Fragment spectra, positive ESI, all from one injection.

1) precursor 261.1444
56.050 (8, C3H6N+), 69.070 (2), 84.044 (96, C4H6NO+ (C7H15NO4 lost)), 84.081 (3), 86.096 (100, C5H12N+ (C6H9NO5 lost)), 87.100 (2), 101.071 (3), 102.055 (15, C4H8NO2+ (C7H13NO3 lost)), 120.080 (2), 129.066 (5, C5H9N2O2+ (C6H12O3 lost)), 132.102 (52, C6H14NO2+ (C5H7NO3 lost)), 141.066 (3), 167.081 (7, C8H11N2O2+ (C3H10O3 lost)), 195.076 (4), 197.128 (48, C10H17N2O2+ (CH2O2 + H2O lost)), 225.123 (6, C11H17N2O3+ (2 H2O lost)), 243.133 (66, C11H19N2O4+ (H2O lost)), 261.144 (3, precursor)
Interpretation: Likely formula C11H20N2O5 ([M+H]+, ion C11H21N2O5+). Confidence 0.98. Retention time: 3.0 min.
Possible structures for C11H20N2O5 [M+H]+ (probability): glutamylisoleucine, CCC(C)C(NC(=O)C(N)CCC(=O)O)C(=O)O: 0.43; Glu-Leu, CC(C)CC(NC(=O)C(N)CCC(=O)O)C(=O)O: 0.03; gamma-Glu-Ile, CCC(C)C(NC(=O)CCC(N)C(=O)O)C(=O)O: 0.03; something else: 0.51

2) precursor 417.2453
60.045 (7, C2H6NO+), 60.056 (7), 69.070 (7, C5H9+), 70.065 (26, C4H8N+), 72.081 (7, C4H10N+), 84.044 (2), 84.081 (5, C5H10N+), 86.096 (100, C5H12N+), 102.055 (3), 112.087 (5, C5H10N3+), 115.086 (4), 116.070 (9, C5H10NO2+), 129.102 (4), 130.097 (3), 156.113 (6, C7H14N3O+), 158.092 (8, C6H12N3O2+), 173.128 (3), 175.119 (16, C6H15N4O2+), 197.128 (3), 225.123 (2), 271.176 (4), 399.236 (2), 417.244 (88, precursor)
Interpretation: Likely formula C17H32N6O6 ([M+H]+, ion C17H33N6O6+). Class: Polypeptides. Confidence 1.00. Retention time: 3.0 min.

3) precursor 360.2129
55.054 (6, C4H7+), 69.070 (4), 70.065 (4), 72.081 (71, C4H10N+), 84.044 (5, C4H6NO+), 84.081 (31, C5H10N+), 85.084 (5), 86.096 (100, C5H12N+), 102.055 (3), 129.102 (20, C6H13N2O+), 130.050 (3), 130.106 (4), 148.060 (14, C5H10NO4+), 185.165 (50, C10H21N2O+ (C6H9NO5 lost)), 213.159 (42, C11H21N2O2+ (C5H9NO4 lost)), 228.170 (2), 247.128 (5, C10H19N2O5+ (C6H11NO lost)), 261.144 (7, C11H21N2O5+ (C5H9NO lost)), 360.209 (3, precursor)
Interpretation: Likely formula C16H29N3O6 ([M+H]+, ion C16H30N3O6+). Confidence 0.97. Retention time: 3.0 min.
Possible structures for C16H29N3O6 [M+H]+ (probability): Ile-Val-Glu, CCC(C)C(N)C(=O)NC(C(=O)NC(CCC(=O)O)C(=O)O)C(C)C: 0.48; Leu-Val-Glu, CC(C)CC(N)C(=O)NC(C(=O)NC(CCC(=O)O)C(=O)O)C(C)C: 0.06; Val-Ile-Glu, CCC(C)C(NC(=O)C(N)C(C)C)C(=O)NC(CCC(=O)O)C(=O)O: 0.04; something else: 0.42

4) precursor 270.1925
60.056 (3), 70.065 (8, C4H8N+), 72.081 (2), 84.081 (2), 85.040 (2), 86.096 (10, C5H12N+ (C7H12N4O2 lost)), 98.060 (25, C5H8NO+ (C7H16N4O lost)), 110.060 (4, C6H8NO+ (C6H16N4O lost)), 110.071 (2), 112.087 (2), 113.107 (4, C6H13N2+ (C6H11N3O2 lost)), 138.128 (6, C9H16N+ (C3H8N4O2 lost)), 141.102 (6, C7H13N2O+ (C5H11N3O lost)), 166.122 (5, C10H16NO+ (C2H8N4O lost)), 182.165 (2), 183.149 (37, C10H19N2O+ (C2H5N3O lost)), 210.160 (2), 211.144 (72, C11H19N2O2+ (CH5N3 lost)), 253.165 (9, C12H21N4O2+ (NH3 lost)), 270.192 (100, precursor)
Interpretation: Likely formula C12H23N5O2 ([M+H]+, ion C12H24N5O2+). Confidence 1.00. Retention time: 3.0 min.
Possible structures for C12H23N5O2 [M+H]+ (probability): cyclo(L-Leu-Arg), CC(C)CC1NC(=O)C(CCCNC(=N)N)NC1=O: 0.44; CCC(C)C1NC(=O)C(CCCNC(=N)N)NC1=O (in silico): 0.07; something else: 0.49

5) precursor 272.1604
55.054 (3), 70.065 (42, C4H8N+), 72.081 (38, C4H10N+), 84.081 (6, C5H10N+ (C7H12N2O4 lost)), 86.096 (17, C5H12N+ (C7H10N2O4 lost)), 116.070 (100, C5H10NO2+ (C7H12N2O2 lost)), 129.102 (39, C6H13N2O+ (C6H9NO3 lost)), 157.097 (8, C7H13N2O2+ (C5H9NO2 lost))
Interpretation: Composition C12H22N3O4+; not identified further. Confidence 1.00. Retention time: 3.1 min.

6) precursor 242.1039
70.065 (2), 79.054 (5, C6H7+ (C6H5N5O lost)), 84.081 (4), 86.096 (4), 107.049 (68, C7H7O+ (C5H5N5 lost)), 113.107 (2), 136.062 (100, C5H6N5+ (C7H6O lost)), 141.102 (3), 225.159 (7), 242.103 (17, precursor)
Interpretation: Likely formula C12H11N5O ([M+H]+, ion C12H12N5O+). Class: Imidazopyrimidines. Confidence 0.99. Retention time: 3.1 min.

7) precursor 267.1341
56.050 (16, C3H6N+), 57.034 (4, C3H5O+), 58.065 (3, C3H8N+), 70.065 (3, C4H8N+ (C9H11NO4 lost)), 74.060 (100, C3H8NO+ (C10H11NO3 lost)), 84.044 (3, C4H6NO+ (C9H13NO3 lost)), 84.081 (3, C5H10N+ (C8H9NO4 lost)), 86.096 (2, C5H12N+ (C8H7NO4 lost)), 103.054 (2), 120.081 (55, C8H10N+ phenylalanine immonium), 166.086 (39, C9H12NO2+ (piece *NC(Cc1ccccc1)C(=O)O)), 221.128 (6, C12H17N2O2+ (CH2O2 lost)), 249.124 (5, C13H17N2O3+ (H2O lost)), 267.134 (19, precursor)
Interpretation: C13H18N2O4, seen as [M+H]+. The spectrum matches H-Thr-Phe-OH, CC(O)C(N)C(=O)NC(Cc1ccccc1)C(=O)O (MSI level 2). Isomers are not excluded. Retention time: 3.1 min.

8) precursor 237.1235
55.054 (2), 70.065 (2), 72.081 (9, C4H10N+ (C8H7NO3 lost)), 84.081 (8, C5H10N+ (C7H7NO3 lost)), 86.096 (12, C5H12N+ (C7H5NO3 lost)), 120.081 (100, C8H10N+ (C4H7NO3 lost)), 129.102 (5, C6H13N2O+ (C6H4O2 lost)), 131.049 (2), 149.060 (2), 166.086 (83, C9H12NO2+ (C3H5NO lost)), 191.118 (7, C11H15N2O+ (CH2O2 lost)), 237.124 (8, precursor)
Interpretation: Likely formula C12H16N2O3 ([M+H]+, ion C12H17N2O3+). Confidence 0.99. Retention time: 3.1 min.
Possible structures for C12H16N2O3 [M+H]+ (probability): Ala-phe, CC(N)C(=O)NC(Cc1ccccc1)C(=O)O: 0.30; something else: 0.70

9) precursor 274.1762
55.054 (4), 70.065 (3), 72.081 (100, C4H10N+), 84.044 (3), 84.081 (8, C5H10N+ (C7H14N2O4 lost)), 86.096 (11, C5H12N+ (C7H12N2O4 lost)), 118.086 (13, C5H12NO2+ (C7H12N2O2 lost)), 129.102 (97, C6H13N2O+ (C6H11NO3 lost)), 132.102 (2), 143.081 (2), 143.118 (2), 144.066 (5, C6H10NO3+ (C6H14N2O lost)), 157.097 (35, C7H13N2O2+ (C5H11NO2 lost)), 161.092 (4, C6H13N2O3+ (C6H11NO lost)), 274.176 (2, precursor)
Interpretation: Likely formula C12H23N3O4 ([M+H]+, ion C12H24N3O4+). Confidence 0.98. Retention time: 3.1 min.
Possible structures for C12H23N3O4 [M+H]+ (probability): Gly-Val-Val, CC(C)C(NC(=O)C(NC(=O)CN)C(C)C)C(=O)O: 0.45; Val-Gly-Val, CC(C)C(N)C(=O)NCC(=O)NC(C(=O)O)C(C)C: 0.05; something else: 0.50

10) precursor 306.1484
55.054 (6, C4H7+), 56.050 (12, C3H6N+), 61.011 (5, C2H5S+), 70.065 (7, C4H8N+), 72.081 (100, C4H10N+), 84.081 (4, C5H10N+), 86.096 (7, C5H12N+), 102.055 (2), 104.053 (23, C4H10NS+), 110.071 (4), 129.102 (94, C6H13N2O+ (C6H11NO3S lost)), 133.032 (15, C5H9O2S+ (C7H15N3O2 lost)), 150.058 (54, C5H12NO2S+ (C7H12N2O2 lost)), 157.097 (28, C7H13N2O2+ (C5H11NO2S lost)), 207.079 (3)
Interpretation: Likely formula C12H23N3O4S ([M+H]+, ion C12H24N3O4S+). Confidence 1.00. Retention time: 3.1 min.
Possible structures for C12H23N3O4S [M+H]+ (probability): Val-Gly-Met, CSCCC(NC(=O)CNC(=O)C(N)C(C)C)C(=O)O: 0.23; Gly-Val-Met, CSCCC(NC(=O)C(NC(=O)CN)C(C)C)C(=O)O: 0.10; something else: 0.67

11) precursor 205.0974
115.054 (2, C9H7+ (C2H6N2O2 lost)), 117.070 (2, C9H9+ (C2H4N2O2 lost)), 118.065 (41, C8H8N+ (piece *c1c[nH]c2ccccc12)), 130.065 (3, C9H8N+ indolylmethyl (quinolinium)), 132.081 (10, C9H10N+ (piece *Cc1c[nH]c2ccccc12)), 142.065 (4, C10H8N+ (CH5NO2 lost)), 143.073 (5), 144.081 (20, C10H10N+ (CH3NO2 lost)), 146.060 (92, C9H8NO+ (C2H5NO lost)), 159.091 (12, C10H11N2+ tryptophan immonium), 170.060 (7, C11H8NO+ (H2O + NH3 lost)), 188.070 (100, C11H10NO2+ (NH3 lost)), 205.097 (2, precursor)
Interpretation: [M+H]+ of Tryptophan (C11H12N2O2); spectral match. NC(Cc1c[nH]c2ccccc12)C(=O)O. Retention time: 3.2 min.

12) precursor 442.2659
70.065 (100, C4H8N+), 72.081 (9, C4H10N+), 84.081 (8, C5H10N+), 86.096 (25, C5H12N+), 110.071 (3), 116.071 (5, C5H10NO2+), 129.102 (4), 133.061 (6, C4H9N2O3+), 185.165 (4, C10H21N2O+), 213.087 (7, C9H13N2O4+), 213.159 (2), 230.113 (73, C9H16N3O4+)
Interpretation: Likely formula C20H35N5O6 ([M+H]+, ion C20H36N5O6+). Confidence 0.99. Retention time: 3.2 min.
Possible structures for C20H35N5O6 [M+H]+ (probability): CC(C)CC(N)C(=O)NC(C(=O)N1CCCC1C(=O)NC(CC(N)=O)C(=O)O)C(C)C (in silico): 0.07; CCC(C)C(N)C(=O)NC(C(=O)N1CCCC1C(=O)NC(CC(N)=O)C(=O)O)C(C)C (in silico): 0.04; something else: 0.89

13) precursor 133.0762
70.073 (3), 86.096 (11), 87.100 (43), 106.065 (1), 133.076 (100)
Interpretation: No confident match or formula. Retention time: 3.2 min.

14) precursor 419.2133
55.054 (4, C4H7+), 56.050 (7, C3H6N+), 57.070 (26, C4H9+), 60.045 (44, C2H6NO+), 69.070 (6, C5H9+), 70.065 (83, C4H8N+), 71.085 (45, C5H11+), 72.081 (32, C4H10N+), 74.060 (14, C3H8NO+), 84.044 (41, C4H6NO+), 84.081 (22, C5H10N+), 85.101 (26, C6H13+), 86.096 (100, C5H12N+), 87.055 (6, C3H7N2O+), 87.100 (5), 102.055 (83, C4H8NO2+), 110.071 (17, C5H8N3+), 112.087 (8, C5H10N3+), 116.070 (8, C5H10NO2+), 126.055 (6, C6H8NO2+), 127.087 (7, C6H11N2O+), 128.107 (5, C7H14NO+), 129.102 (14, C6H13N2O+), 132.102 (41, C6H14NO2+), 149.023 (41, C8H5O3+), 155.081 (19, C7H11N2O2+), 173.092 (52, C7H13N2O3+), 173.128 (42, C8H17N2O2+), 175.119 (7, C6H15N4O2+), 201.087 (48, C8H13N2O4+), 201.123 (27, C9H17N2O3+), 219.134 (94, C9H19N2O4+), 270.108 (4, C11H16N3O5+ (C6H15NO3 lost)), 288.118 (21, C11H18N3O6+ (C6H13NO2 lost)), 354.709 (9), 401.201 (12)
Interpretation: Likely formula C17H30N4O8 ([M+H]+, ion C17H31N4O8+). Confidence 1.00. Retention time: 3.2 min.
Possible structures for C17H30N4O8 [M+H]+ (probability): CCC(C)C(NC(=O)C(CO)NC(=O)C(CCC(=O)O)NC(=O)C(C)N)C(=O)O (in silico): 0.09; CC(C)CC(NC(=O)C(CO)NC(=O)C(CCC(=O)O)NC(=O)C(C)N)C(=O)O (in silico): 0.04; something else: 0.87

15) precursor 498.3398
60.056 (5), 69.070 (4, C5H9+), 70.065 (98, C4H8N+), 72.081 (5, C4H10N+), 84.044 (2), 84.081 (8, C5H10N+), 86.096 (84, C5H12N+), 110.071 (5, C5H8N3+), 112.087 (7, C5H10N3+), 115.086 (6, C5H11N2O+), 116.070 (7, C5H10NO2+), 120.081 (2), 129.102 (5, C6H13N2O+), 140.082 (12, C6H10N3O+), 158.092 (10, C6H12N3O2+), 175.119 (21, C6H15N4O2+), 199.180 (10, C11H23N2O+), 212.139 (3), 227.175 (2), 255.144 (18, C11H19N4O3+), 272.171 (12, C11H22N5O3+), 498.339 (100, precursor)
Interpretation: Composition C23H44N7O5+; not identified further. Confidence 1.00. Retention time: 3.2 min.

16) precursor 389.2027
55.054 (7, C4H7+), 56.050 (7, C3H6N+), 60.045 (5, C2H6NO+), 70.065 (23, C4H8N+), 72.081 (87, C4H10N+), 83.060 (8, C4H7N2+), 84.044 (61, C4H6NO+), 84.081 (39, C5H10N+), 86.096 (100, C5H12N+), 88.039 (6, C3H6NO2+), 96.044 (9, C5H6NO+), 101.071 (12, C4H9N2O+), 102.055 (50, C4H8NO2+), 115.086 (6, C5H11N2O+), 120.081 (21, C8H10N+), 124.039 (11, C6H6NO2+), 127.050 (6, C5H7N2O2+), 129.066 (8, C5H9N2O2+), 129.102 (25, C6H13N2O+), 132.102 (48, C6H14NO2+), 141.066 (39, C6H9N2O2+), 157.133 (8, C8H17N2O+), 159.076 (42, C6H11N2O3+), 173.092 (6, C7H13N2O3+), 187.071 (66, C7H11N2O4+), 201.087 (7, C8H13N2O4+ (C8H16N2O3 lost)), 201.123 (5, C9H17N2O3+ (C7H12N2O4 lost)), 203.139 (71, C9H19N2O3+ (C7H10N2O4 lost)), 212.103 (5, C9H14N3O3+ (C7H15NO4 lost)), 213.087 (5, C9H13N2O4+ (C7H16N2O3 lost)), 217.155 (6, C10H21N2O3+ (C6H8N2O4 lost)), 240.097 (9, C10H14N3O4+ (C6H15NO3 lost)), 258.108 (41, C10H16N3O5+ (C6H13NO2 lost)), 272.124 (7, C11H18N3O5+ (C5H11NO2 lost)), 325.186 (6, C15H25N4O4+ (CH2O2 + H2O lost)), 371.192 (14, C16H27N4O6+ (H2O lost))
Interpretation: Likely formula C16H28N4O7 ([M+H]+, ion C16H29N4O7+). Confidence 0.98. Retention time: 3.3 min.

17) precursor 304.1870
56.050 (19, C3H6N+), 57.034 (4, C3H5O+), 58.065 (7, C3H8N+), 60.045 (3), 69.070 (3), 70.065 (15, C4H8N+), 72.081 (16, C4H10N+), 74.060 (79, C3H8NO+), 83.060 (5, C4H7N2+), 84.044 (14, C4H6NO+), 84.081 (9, C5H10N+), 86.096 (57, C5H12N+), 100.076 (23, C5H10NO+), 101.071 (25, C4H9N2O+), 107.049 (28, C7H7O+ (C6H19N3O4 lost)), 110.060 (6, C6H8NO+ (C7H18N2O4 lost)), 110.071 (5, C5H8N3+ (C8H18O5 lost)), 111.117 (4, C8H15+ (C5H11N3O5 lost)), 113.059 (4, C6H9O2+ (C7H17N3O3 lost)), 113.071 (3), 116.071 (9, C5H10NO2+ (C8H16N2O3 lost)), 120.081 (3), 127.087 (7, C6H11N2O+ (C7H15NO4 lost)), 132.102 (36, C6H14NO2+ (C7H12N2O3 lost)), 145.097 (97, C6H13N2O2+ (C7H13NO3 lost)), 157.134 (3), 159.113 (8, C7H15N2O2+ (C6H11NO3 lost)), 173.092 (100, C7H13N2O3+ (C6H13NO2 lost)), 187.107 (6, C8H15N2O3+ (C5H11NO2 lost)), 187.144 (3), 203.139 (14, C9H19N2O3+ (C4H7NO2 lost)), 215.139 (2), 233.149 (7, C10H21N2O4+ (C3H5NO lost)), 243.134 (3), 286.177 (6, C13H24N3O4+ (H2O lost)), 304.185 (5, precursor)
Interpretation: Likely formula C13H25N3O5 ([M+H]+, ion C13H26N3O5+). Confidence 1.00. Retention time: 3.3 min.
Possible structures for C13H25N3O5 [M+H]+ (probability): Thr-Ala-Ile, CCC(C)C(NC(=O)C(C)NC(=O)C(N)C(C)O)C(=O)O: 0.26; Thr-Ala-Leu, CC(C)CC(NC(=O)C(C)NC(=O)C(N)C(C)O)C(=O)O: 0.09; something else: 0.65

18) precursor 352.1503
56.050 (2, C3H6N+), 70.065 (8, C4H8N+), 72.081 (13, C4H10N+), 84.044 (23, C4H6NO+), 84.081 (10, C5H10N+), 86.096 (12, C5H12N+), 88.039 (3), 96.044 (6, C5H6NO+), 102.055 (21, C4H8NO2+), 103.054 (3), 110.071 (3, C5H8N3+), 120.081 (100, C8H10N+), 124.039 (7, C6H6NO2+), 129.102 (7, C6H13N2O+), 130.050 (2, C5H8NO3+), 136.076 (3, C8H10NO+), 141.066 (19, C6H9N2O2+), 143.118 (2, C7H15N2O+), 159.076 (20, C6H11N2O3+ (C10H11NO3 lost)), 166.086 (31, C9H12NO2+ (C7H10N2O4 lost)), 177.102 (2), 187.071 (24, C7H11N2O4+ (C9H11NO2 lost)), 223.108 (9, C11H15N2O3+ (C5H7NO3 lost)), 235.107 (4), 263.101 (3)
Interpretation: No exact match. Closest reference: Glu-Val-Phe, CC(C)C(NC(=O)C(N)CCC(=O)O)C(=O)NC(Cc1ccccc1)C(=O)O ([M+H]+ 394.1973), shifted by -42.0470 (-C3H6). (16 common, 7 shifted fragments) So [M+H]+ of C16H21N3O6. The scaffold is a hypothesis. Retention time: 3.3 min.

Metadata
Sample origin: Mus musculus
Mass spectrometer: Q Exactive
Dataset: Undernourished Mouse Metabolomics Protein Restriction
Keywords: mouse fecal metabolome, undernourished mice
